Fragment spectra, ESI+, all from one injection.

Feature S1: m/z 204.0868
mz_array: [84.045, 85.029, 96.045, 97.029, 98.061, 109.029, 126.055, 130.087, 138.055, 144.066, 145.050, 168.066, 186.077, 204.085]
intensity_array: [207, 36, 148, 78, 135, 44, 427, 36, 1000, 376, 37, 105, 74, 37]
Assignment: Ion formula C8H14NO5+; adduct and structure open. Possibly formed in the source. Estimated probability 1.00. Observed at 0.7 min.
Peak assignments: 84.045 C4H6NO+ | 96.045 C5H6NO+ | 97.029 C5H5O2+ | 98.061 C5H8NO+ | 109.029 C6H5O2+ loss of C2H9NO3 | 126.055 C6H8NO2+ loss of C2H6O3 | 138.055 C7H8NO2+ loss of CH6O3 | 144.066 C6H10NO3+ loss of C2H4O2 | 168.066 C8H10NO3+ loss of 2 H2O | 186.077 C8H12NO4+ loss of H2O

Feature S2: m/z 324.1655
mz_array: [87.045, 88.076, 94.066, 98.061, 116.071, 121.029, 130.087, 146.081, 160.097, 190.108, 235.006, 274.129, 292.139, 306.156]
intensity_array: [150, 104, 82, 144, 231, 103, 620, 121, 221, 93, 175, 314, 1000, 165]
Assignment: Likely formula C13H25NO8 ([M+H]+, ion C13H26NO8+). Class: Organooxygen compounds. Estimated probability 0.95. Observed at 0.7 min.
Peak assignments: 87.045 C4H7O2+ | 88.076 C4H10NO+ | 94.066 C6H8N+ | 98.061 C5H8NO+ | 116.071 C5H10NO2+ | 121.029 C7H5O2+ | 130.087 C6H12NO2+ | 146.081 C6H12NO3+ | 160.097 C7H14NO3+ | 190.108 C8H16NO4+ | 274.129 C12H20NO6+ loss of CH6O2 | 292.139 C12H22NO7+ loss of CH4O | 306.156 C13H24NO7+ loss of H2O

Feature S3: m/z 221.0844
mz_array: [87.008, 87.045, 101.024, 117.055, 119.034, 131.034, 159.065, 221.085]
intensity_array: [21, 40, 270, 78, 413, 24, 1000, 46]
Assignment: Ion formula probably C9H17O4S+. Estimated probability 0.80. Observed at 0.8 min.
Peak assignments: 87.045 C4H7O2+ | 101.024 C4H5O3+ | 117.055 C5H9O3+ | 119.034 C4H7O4+ | 159.065 C7H11O4+ loss of C2H6S | 221.085 C9H17O4S+ precursor

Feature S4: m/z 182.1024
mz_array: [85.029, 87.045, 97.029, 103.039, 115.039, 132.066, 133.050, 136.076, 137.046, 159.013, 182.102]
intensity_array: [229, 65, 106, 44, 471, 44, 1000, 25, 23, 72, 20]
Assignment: Likely formula C6H12O5 ([M+NH4]+, ion C6H16NO5+). Class: Organooxygen compounds. Estimated probability 0.98. Observed at 0.8 min.
Peak assignments: 85.029 C4H5O2+ loss of C2H11NO3 | 87.045 C4H7O2+ loss of C2H9NO3 | 97.029 C5H5O2+ loss of CH11NO3 | 103.039 C4H7O3+ loss of C2H9NO2 | 115.039 C5H7O3+ loss of CH9NO2 | 133.050 C5H9O4+ loss of CH7NO | 182.102 C6H16NO5+ precursor
Candidates for C6H12O5 [M+NH4]+, with the chance of each: Methyl alpha-arabinofuranoside, COC1OC(CO)C(O)C1O, p=0.23 | COC1OCC(O)C(O)C1O, p=0.21 | 2-(hydroxymethyl)-2-methoxyoxolane-3,4-diol, COC1(CO)OCC(O)C1O, p=0.03 | 4-(hydroxymethyl)-2-methoxyoxolane-3,4-diol, COC1OCC(O)(CO)C1O (in silico), p=0.03 | none of these, p=0.50

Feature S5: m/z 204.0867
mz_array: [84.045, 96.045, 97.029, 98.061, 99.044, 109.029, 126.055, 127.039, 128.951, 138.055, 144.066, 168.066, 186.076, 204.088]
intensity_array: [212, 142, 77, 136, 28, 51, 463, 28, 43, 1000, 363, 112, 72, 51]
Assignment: Ion formula C8H14NO5+; adduct and structure open. Class: Organooxygen compounds. Possibly formed in the source. Estimated probability 1.00. Observed at 0.8 min.
Peak assignments: 84.045 C4H6NO+ | 96.045 C5H6NO+ | 97.029 C5H5O2+ | 98.061 C5H8NO+ | 109.029 C6H5O2+ loss of C2H9NO3 | 126.055 C6H8NO2+ loss of C2H6O3 | 138.055 C7H8NO2+ loss of CH6O3 | 144.066 C6H10NO3+ loss of C2H4O2 | 168.066 C8H10NO3+ loss of 2 H2O | 186.076 C8H12NO4+ loss of H2O | 204.088 C8H14NO5+ precursor

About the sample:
Source given for the study: environmental samples
MS platform: Q Exactive
Study design: Dissolved organic matter from seawater collected during a student cruise in the California Current Ecosystem was extracted on PPL cartridges and profiled by LC-MS.
Extract: solid-phase extraction, PPL cartridge
Material: seawater dissolved organic matter
Setting: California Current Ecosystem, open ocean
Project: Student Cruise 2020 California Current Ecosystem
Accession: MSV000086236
